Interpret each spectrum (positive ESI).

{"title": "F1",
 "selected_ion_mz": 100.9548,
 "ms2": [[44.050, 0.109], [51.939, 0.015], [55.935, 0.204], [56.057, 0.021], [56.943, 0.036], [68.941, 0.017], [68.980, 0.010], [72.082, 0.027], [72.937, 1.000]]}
Unassigned. RT = 46.2 min

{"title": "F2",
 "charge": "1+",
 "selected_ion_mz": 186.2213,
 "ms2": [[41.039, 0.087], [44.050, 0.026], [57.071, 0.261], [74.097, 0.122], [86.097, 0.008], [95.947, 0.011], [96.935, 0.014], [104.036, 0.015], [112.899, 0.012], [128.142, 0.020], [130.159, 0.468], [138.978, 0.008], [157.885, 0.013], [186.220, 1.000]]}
Ion formula C12H28N+; adduct and structure open. Class: Organonitrogen compounds. RT = 47.2 min.
Peak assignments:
  41.039 = C3H5+
  57.071 = C4H9+
  74.097 = C4H12N+
  130.159 = C8H20N+
  186.220 = precursor

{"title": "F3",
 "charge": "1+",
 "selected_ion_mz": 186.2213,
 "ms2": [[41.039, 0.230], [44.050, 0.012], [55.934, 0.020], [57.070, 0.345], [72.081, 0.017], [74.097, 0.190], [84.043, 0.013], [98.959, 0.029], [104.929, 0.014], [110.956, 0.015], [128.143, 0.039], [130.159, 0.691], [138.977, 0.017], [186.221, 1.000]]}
Ion formula C12H28N+; adduct and structure open. Class: Organonitrogen compounds. RT = 46.1 min.
Peak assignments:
  41.039 = C3H5+
  57.070 = C4H9+
  74.097 = C4H12N+
  128.143 = C8H18N+
  130.159 = C8H20N+
  186.221 = precursor

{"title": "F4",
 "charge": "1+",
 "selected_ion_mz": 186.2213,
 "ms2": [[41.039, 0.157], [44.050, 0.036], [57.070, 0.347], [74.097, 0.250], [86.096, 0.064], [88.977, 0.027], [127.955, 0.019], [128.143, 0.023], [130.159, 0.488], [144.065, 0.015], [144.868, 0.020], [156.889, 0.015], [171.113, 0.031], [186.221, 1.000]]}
Ion formula C12H28N+; adduct and structure open. Class: Organonitrogen compounds. RT = 47.7 min.
Peak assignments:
  41.039 = C3H5+
  44.050 = C2H6N+
  57.070 = C4H9+
  74.097 = C4H12N+
  86.096 = C5H12N+
  128.143 = C8H18N+
  130.159 = C8H20N+
  186.221 = precursor

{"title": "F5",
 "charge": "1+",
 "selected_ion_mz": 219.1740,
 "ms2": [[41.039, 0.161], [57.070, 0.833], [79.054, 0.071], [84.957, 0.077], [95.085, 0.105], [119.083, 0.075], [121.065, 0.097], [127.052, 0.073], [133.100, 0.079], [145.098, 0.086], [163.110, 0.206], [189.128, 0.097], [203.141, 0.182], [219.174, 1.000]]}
Ion formula C15H23O+; adduct and structure open. RT = 45.7 min.
Peak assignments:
  41.039 = C3H5+
  57.070 = C4H9+
  79.054 = C6H7+
  95.085 = C7H11+
  121.065 = C8H9O+
  133.100 = C10H13+
  189.128 = C13H17O+
  219.174 = precursor

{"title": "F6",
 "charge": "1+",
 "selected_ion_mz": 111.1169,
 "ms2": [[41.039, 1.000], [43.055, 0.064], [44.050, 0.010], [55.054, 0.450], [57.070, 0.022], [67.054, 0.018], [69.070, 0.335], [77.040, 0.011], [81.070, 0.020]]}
Ion formula C8H15+; adduct and structure open. RT = 47.5 min.
Peak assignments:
  41.039 = C3H5+
  43.055 = C3H7+
  55.054 = C4H7+
  69.070 = C5H9+

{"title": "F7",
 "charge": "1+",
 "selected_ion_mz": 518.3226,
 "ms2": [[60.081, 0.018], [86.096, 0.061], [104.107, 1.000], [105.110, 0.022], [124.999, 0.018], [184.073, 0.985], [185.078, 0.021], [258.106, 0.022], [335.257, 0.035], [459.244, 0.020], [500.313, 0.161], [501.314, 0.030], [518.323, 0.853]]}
LPC 18:3, C26H48NO7P, [M+H]+; lysophosphatidylcholine by its class-specific fragments. RT = 48.1 min.
Peak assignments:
  86.096 = C5H12N+
  104.107 = C5H14NO+
  184.073 = C5H15NO4P+
  500.313 = C26H47NO6P+
  518.323 = precursor

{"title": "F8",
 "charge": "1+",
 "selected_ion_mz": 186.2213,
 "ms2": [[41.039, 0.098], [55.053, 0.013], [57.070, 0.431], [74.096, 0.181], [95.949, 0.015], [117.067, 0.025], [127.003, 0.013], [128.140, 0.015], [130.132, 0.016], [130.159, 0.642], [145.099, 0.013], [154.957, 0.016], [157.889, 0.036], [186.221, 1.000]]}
Ion formula C12H28N+; adduct and structure open. Class: Organonitrogen compounds. RT = 47.8 min.
Peak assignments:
  41.039 = C3H5+
  57.070 = C4H9+
  74.096 = C4H12N+
  130.159 = C8H20N+
  186.221 = precursor

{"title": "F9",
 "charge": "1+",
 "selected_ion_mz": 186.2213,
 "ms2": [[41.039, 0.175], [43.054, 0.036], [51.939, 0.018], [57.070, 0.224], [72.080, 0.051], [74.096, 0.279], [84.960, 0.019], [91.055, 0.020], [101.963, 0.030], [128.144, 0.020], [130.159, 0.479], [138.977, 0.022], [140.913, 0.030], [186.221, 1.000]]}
Ion formula C12H28N+; adduct and structure open. Class: Organonitrogen compounds. RT = 47.2 min.
Peak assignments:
  41.039 = C3H5+
  43.054 = C3H7+
  57.070 = C4H9+
  72.080 = C4H10N+
  74.096 = C4H12N+
  128.144 = C8H18N+
  130.159 = C8H20N+
  186.221 = precursor

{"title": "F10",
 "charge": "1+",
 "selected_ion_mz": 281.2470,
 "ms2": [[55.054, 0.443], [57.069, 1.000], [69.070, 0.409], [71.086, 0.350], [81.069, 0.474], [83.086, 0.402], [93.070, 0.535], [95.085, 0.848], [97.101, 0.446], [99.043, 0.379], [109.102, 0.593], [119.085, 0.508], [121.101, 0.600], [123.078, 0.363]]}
Ion formula C18H33O2+; adduct and structure open. RT = 46.1 min.
Peak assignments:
  55.054 = C4H7+
  57.069 = C4H9+
  69.070 = C5H9+
  71.086 = C5H11+
  81.069 = C6H9+
  83.086 = C6H11+
  93.070 = C7H9+
  95.085 = C7H11+
  97.101 = C7H13+
  99.043 = C5H7O2+
  109.102 = C8H13+
  119.085 = C9H11+
  121.101 = C9H13+

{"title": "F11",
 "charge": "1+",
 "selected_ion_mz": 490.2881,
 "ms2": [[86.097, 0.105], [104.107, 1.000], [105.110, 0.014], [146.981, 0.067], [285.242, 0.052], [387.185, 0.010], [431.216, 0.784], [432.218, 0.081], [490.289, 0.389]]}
[M+Na]+ of LPC 14:0, C22H46NO7P; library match, given at the level the spectrum supports. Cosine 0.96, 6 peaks. RT = 47.3 min.
Peak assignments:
  86.097 = C5H12N+
  104.107 = C5H14NO+
  146.981 = C2H5NaO4P+
  285.242 = C17H33O3+
  431.216 = C19H37NaO7P+
  490.289 = precursor

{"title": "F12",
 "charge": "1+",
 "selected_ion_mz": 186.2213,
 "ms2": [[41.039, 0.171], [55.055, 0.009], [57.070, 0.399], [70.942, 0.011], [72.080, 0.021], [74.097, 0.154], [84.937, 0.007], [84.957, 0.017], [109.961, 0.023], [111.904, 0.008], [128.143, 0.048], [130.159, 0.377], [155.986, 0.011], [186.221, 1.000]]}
Ion formula C12H28N+; adduct and structure open. Class: Organonitrogen compounds. RT = 46.6 min.
Peak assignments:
  41.039 = C3H5+
  57.070 = C4H9+
  72.080 = C4H10N+
  74.097 = C4H12N+
  128.143 = C8H18N+
  130.159 = C8H20N+
  186.221 = precursor

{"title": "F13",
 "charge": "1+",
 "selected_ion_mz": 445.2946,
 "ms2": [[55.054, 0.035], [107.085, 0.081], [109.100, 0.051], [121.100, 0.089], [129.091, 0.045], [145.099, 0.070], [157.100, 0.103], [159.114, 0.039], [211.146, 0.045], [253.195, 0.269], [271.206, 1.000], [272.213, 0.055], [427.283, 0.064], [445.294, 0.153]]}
Ion C27H41O5+, likely [M+H]+ of C27H40O5; structure open. RT = 47.3 min.
Peak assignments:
  107.085 = C8H11+
  121.100 = C9H13+
  129.091 = C7H13O2+
  253.195 = C19H25+
  271.206 = C19H27O+
  427.283 = C27H39O4+
  445.294 = precursor

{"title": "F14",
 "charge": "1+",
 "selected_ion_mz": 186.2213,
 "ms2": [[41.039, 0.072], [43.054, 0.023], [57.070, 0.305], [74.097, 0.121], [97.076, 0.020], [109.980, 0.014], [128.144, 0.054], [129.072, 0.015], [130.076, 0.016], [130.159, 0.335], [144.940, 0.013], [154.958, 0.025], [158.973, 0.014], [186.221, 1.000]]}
Ion formula C12H28N+; adduct and structure open. Class: Organonitrogen compounds. RT = 46.0 min.
Peak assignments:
  41.039 = C3H5+
  43.054 = C3H7+
  57.070 = C4H9+
  74.097 = C4H12N+
  128.144 = C8H18N+
  130.159 = C8H20N+
  186.221 = precursor

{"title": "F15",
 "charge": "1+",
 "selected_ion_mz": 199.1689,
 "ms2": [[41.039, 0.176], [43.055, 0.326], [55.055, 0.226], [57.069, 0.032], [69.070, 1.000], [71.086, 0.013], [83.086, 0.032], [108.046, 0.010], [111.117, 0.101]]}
Ion formula C12H23O2+; adduct and structure open. RT = 47.5 min.
Peak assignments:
  41.039 = C3H5+
  43.055 = C3H7+
  55.055 = C4H7+
  69.070 = C5H9+
  111.117 = C8H15+

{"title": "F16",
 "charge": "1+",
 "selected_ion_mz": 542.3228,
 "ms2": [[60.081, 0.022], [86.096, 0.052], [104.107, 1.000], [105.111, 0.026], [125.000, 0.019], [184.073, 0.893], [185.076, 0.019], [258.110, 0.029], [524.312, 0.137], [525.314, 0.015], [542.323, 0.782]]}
[M+H]+ of LPC 20:5, C28H48NO7P (rule-based lipid annotation). RT = 48.2 min.
Peak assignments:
  86.096 = C5H12N+
  104.107 = C5H14NO+
  184.073 = C5H15NO4P+
  524.312 = C28H47NO6P+
  542.323 = precursor

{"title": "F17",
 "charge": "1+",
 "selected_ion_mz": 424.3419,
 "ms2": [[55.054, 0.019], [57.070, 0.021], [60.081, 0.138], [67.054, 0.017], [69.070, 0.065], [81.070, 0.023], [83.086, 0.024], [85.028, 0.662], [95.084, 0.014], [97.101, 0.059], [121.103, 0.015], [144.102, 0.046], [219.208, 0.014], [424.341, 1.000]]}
Ion formula C25H46NO4+; adduct and structure open. Class: Fatty Acyls. RT = 46.1 min.
Peak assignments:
  60.081 = C3H10N+
  69.070 = C5H9+
  85.028 = C4H5O2+
  97.101 = C7H13+
  144.102 = C7H14NO2+
  424.341 = precursor

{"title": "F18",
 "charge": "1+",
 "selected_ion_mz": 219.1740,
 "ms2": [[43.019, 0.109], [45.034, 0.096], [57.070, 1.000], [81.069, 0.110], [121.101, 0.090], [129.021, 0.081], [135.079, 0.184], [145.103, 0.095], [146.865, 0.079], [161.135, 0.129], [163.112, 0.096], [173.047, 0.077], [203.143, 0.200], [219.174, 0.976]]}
Ion formula C15H23O+; adduct and structure open. RT = 47.0 min.
Peak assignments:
  57.070 = C4H9+
  81.069 = C6H9+
  121.101 = C9H13+
  135.079 = C9H11O+
  163.112 = C11H15O+
  203.143 = C14H19O+
  219.174 = precursor

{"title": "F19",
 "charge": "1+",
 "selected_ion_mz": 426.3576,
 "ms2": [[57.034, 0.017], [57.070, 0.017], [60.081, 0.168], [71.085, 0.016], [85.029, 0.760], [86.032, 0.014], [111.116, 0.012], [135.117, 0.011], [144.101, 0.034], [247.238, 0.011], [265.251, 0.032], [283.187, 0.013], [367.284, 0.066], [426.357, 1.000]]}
Ion formula C25H48NO4+; adduct and structure open. Class: Fatty Acyls. RT = 48.0 min.
Peak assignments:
  60.081 = C3H10N+
  85.029 = C4H5O2+
  144.101 = C7H14NO2+
  265.251 = C18H33O+
  367.284 = C22H39O4+
  426.357 = precursor

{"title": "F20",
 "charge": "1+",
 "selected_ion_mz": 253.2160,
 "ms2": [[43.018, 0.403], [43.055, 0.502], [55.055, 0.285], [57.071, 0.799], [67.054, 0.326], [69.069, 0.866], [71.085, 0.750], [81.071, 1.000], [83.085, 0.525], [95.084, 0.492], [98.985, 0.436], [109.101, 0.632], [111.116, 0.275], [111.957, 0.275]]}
Ion formula C16H29O2+; adduct and structure open. RT = 46.3 min.
Peak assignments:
  43.018 = C2H3O+
  55.055 = C4H7+
  57.071 = C4H9+
  67.054 = C5H7+
  69.069 = C5H9+
  71.085 = C5H11+
  81.071 = C6H9+
  83.085 = C6H11+
  95.084 = C7H11+
  109.101 = C8H13+
  111.116 = C8H15+

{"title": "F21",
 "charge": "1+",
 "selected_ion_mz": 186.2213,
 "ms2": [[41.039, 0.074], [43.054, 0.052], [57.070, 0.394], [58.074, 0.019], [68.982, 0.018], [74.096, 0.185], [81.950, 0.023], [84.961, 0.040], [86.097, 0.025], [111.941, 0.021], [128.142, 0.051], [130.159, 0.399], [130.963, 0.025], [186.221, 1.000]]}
Ion formula C12H28N+; adduct and structure open. Class: Organonitrogen compounds. RT = 46.6 min.
Peak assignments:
  41.039 = C3H5+
  43.054 = C3H7+
  57.070 = C4H9+
  74.096 = C4H12N+
  128.142 = C8H18N+
  130.159 = C8H20N+
  186.221 = precursor

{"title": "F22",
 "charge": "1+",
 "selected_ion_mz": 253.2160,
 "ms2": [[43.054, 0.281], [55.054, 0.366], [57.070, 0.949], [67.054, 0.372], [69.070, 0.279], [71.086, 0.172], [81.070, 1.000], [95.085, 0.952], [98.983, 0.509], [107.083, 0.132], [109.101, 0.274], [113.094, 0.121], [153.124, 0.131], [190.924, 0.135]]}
Ion formula C16H29O2+; adduct and structure open. RT = 46.3 min.
Peak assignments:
  43.054 = C3H7+
  55.054 = C4H7+
  57.070 = C4H9+
  67.054 = C5H7+
  69.070 = C5H9+
  71.086 = C5H11+
  81.070 = C6H9+
  95.085 = C7H11+
  109.101 = C8H13+

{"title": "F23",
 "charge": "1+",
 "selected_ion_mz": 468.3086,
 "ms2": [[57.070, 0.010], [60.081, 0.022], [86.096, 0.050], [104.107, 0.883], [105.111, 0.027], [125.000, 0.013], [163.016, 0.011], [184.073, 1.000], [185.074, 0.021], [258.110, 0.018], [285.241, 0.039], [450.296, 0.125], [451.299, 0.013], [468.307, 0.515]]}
[M+H]+ of LPC 14:0, C22H46NO7P (rule-based lipid annotation). RT = 47.2 min.
Peak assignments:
  86.096 = C5H12N+
  104.107 = C5H14NO+
  184.073 = C5H15NO4P+
  450.296 = C22H45NO6P+
  468.307 = precursor

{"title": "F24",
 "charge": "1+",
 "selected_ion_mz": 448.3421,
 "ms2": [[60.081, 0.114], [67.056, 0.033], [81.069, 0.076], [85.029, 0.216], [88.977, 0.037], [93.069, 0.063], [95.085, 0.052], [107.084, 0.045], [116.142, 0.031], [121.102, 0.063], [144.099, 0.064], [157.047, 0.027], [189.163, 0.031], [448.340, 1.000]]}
Ion formula C27H46NO4+; adduct and structure open. Class: Fatty Acyls. RT = 46.4 min.
Peak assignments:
  60.081 = C3H10N+
  81.069 = C6H9+
  85.029 = C4H5O2+
  93.069 = C7H9+
  95.085 = C7H11+
  107.084 = C8H11+
  189.163 = C14H21+
  448.340 = precursor

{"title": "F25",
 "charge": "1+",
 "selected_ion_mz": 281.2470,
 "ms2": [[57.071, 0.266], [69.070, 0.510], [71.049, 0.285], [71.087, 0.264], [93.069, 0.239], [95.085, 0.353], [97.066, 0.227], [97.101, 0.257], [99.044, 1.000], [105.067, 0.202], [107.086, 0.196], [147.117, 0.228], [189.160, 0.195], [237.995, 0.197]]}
Ion formula C18H33O2+; adduct and structure open. RT = 47.4 min.
Peak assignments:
  69.070 = C5H9+
  71.049 = C4H7O+
  93.069 = C7H9+
  95.085 = C7H11+
  97.101 = C7H13+
  99.044 = C5H7O2+
  107.086 = C8H11+
  147.117 = C11H15+

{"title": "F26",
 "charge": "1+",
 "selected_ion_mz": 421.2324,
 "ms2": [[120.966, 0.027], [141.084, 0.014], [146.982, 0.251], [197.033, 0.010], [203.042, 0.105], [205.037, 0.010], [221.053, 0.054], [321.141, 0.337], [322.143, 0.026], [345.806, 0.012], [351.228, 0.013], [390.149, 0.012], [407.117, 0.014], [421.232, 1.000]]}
Putatively Tri(butoxyethyl)phosphate (C18H39O7P, [M+Na]+): CCCCOCCOP(=O)(OCCOCCCC)OCCOCCCC. Compound class: Organic acids and derivatives > Organic phosphoric acids and derivatives. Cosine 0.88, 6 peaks. RT = 46.7 min.
Peak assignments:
  146.982 = C2H5NaO4P+
  321.141 = C12H27NaO6P+
  421.232 = precursor

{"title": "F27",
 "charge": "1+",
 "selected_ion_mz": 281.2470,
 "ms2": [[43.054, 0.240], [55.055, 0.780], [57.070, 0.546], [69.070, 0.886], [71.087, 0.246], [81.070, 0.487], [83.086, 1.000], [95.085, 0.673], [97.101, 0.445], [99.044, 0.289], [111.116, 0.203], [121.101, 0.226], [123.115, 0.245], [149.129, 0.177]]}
Ion formula C18H33O2+; adduct and structure open. RT = 48.1 min.
Peak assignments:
  43.054 = C3H7+
  57.070 = C4H9+
  69.070 = C5H9+
  81.070 = C6H9+
  83.086 = C6H11+
  95.085 = C7H11+
  97.101 = C7H13+
  99.044 = C5H7O2+
  111.116 = C8H15+
  121.101 = C9H13+

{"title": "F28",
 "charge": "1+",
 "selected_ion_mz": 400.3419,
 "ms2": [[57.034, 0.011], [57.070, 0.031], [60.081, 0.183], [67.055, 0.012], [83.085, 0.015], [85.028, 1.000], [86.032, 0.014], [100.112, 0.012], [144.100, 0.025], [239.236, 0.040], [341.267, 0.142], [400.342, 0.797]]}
Ion formula C23H46NO4+; adduct and structure open. Class: Fatty Acyls. RT = 47.1 min.
Peak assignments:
  60.081 = C3H10N+
  85.028 = C4H5O2+
  239.236 = C16H31O+
  341.267 = C20H37O4+
  400.342 = precursor

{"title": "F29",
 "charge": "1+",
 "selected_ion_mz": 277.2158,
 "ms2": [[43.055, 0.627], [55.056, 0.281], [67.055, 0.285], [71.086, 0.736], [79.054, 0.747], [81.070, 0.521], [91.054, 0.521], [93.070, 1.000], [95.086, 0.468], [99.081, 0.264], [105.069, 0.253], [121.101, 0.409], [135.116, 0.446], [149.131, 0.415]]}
Ion formula C18H29O2+; adduct and structure open. RT = 46.7 min.
Peak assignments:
  43.055 = C3H7+
  71.086 = C5H11+
  79.054 = C6H7+
  81.070 = C6H9+
  91.054 = C7H7+
  93.070 = C7H9+
  95.086 = C7H11+
  105.069 = C8H9+
  121.101 = C9H13+
  135.116 = C10H15+
  149.131 = C11H17+

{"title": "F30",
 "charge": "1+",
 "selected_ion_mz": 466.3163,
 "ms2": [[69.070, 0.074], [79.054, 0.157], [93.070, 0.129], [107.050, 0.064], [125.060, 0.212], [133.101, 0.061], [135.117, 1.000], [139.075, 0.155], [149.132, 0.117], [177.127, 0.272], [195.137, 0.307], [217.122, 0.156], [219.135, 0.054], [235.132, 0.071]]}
Ion formula C26H44NO6+; adduct and structure open. RT = 47.8 min.
Peak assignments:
  69.070 = C5H9+
  79.054 = C6H7+
  93.070 = C7H9+
  107.050 = C7H7O+
  125.060 = C7H9O2+
  133.101 = C10H13+
  135.117 = C10H15+
  139.075 = C8H11O2+
  149.132 = C11H17+
  177.127 = C12H17O+
  195.137 = C12H19O2+
  217.122 = C14H17O2+
  235.132 = C14H19O3+

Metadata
Sample origin: Homo sapiens
Mass spectrometer: 6545 Q-TOF LC/MS
Study: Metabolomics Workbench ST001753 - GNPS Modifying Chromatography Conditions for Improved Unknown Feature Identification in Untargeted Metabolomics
Keywords: GNPS
